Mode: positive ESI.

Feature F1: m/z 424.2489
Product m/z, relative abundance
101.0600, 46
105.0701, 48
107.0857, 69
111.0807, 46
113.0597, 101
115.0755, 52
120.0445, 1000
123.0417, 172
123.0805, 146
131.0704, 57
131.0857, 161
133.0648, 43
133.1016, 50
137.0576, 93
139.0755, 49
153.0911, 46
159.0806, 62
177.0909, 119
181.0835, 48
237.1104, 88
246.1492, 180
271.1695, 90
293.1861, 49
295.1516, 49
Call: The ion is C26H34NO4+. It comes off at 342 s.

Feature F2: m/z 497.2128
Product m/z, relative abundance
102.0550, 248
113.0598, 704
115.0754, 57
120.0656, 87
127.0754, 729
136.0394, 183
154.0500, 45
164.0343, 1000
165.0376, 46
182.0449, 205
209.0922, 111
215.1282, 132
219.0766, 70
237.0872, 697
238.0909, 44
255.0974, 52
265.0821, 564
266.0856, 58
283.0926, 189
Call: C23H33N2O10+; most likely C23H32N2O10 as [M+H]+. No structure assigned. It comes off at 330 s.

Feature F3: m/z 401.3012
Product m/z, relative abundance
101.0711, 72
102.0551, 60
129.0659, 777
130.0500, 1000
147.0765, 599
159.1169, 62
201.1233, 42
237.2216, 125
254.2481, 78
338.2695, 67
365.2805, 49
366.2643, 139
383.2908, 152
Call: C21H41N2O5+; most likely C21H40N2O5 as [M+H]+. No structure assigned. It comes off at 330 s.
Structure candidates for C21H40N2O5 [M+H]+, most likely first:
  0.09 CCCCCCCCC(O)CCCCCCC(=O)NC(CCC(N)=O)C(=O)O (in silico)
  0.07 3-hydroxyhexadecanoyl glutamine, CCCCCCCCCCCCCC(O)CC(=O)NC(CCC(N)=O)C(=O)O (in silico)
  0.05 NC(=O)CCC(NC(=O)CCCCCCCCCCCCCCCO)C(=O)O (in silico)
  0.79 other

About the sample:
Organism or sample type: Streptomyces sp.
Instrument: Q Exactive
Sample metadata: time: 14 days; medium: ISP-2 agar; method: C18 reversed phase, positive mode DDA, Q Exactive; material: culture extract; extract: methanol
Study: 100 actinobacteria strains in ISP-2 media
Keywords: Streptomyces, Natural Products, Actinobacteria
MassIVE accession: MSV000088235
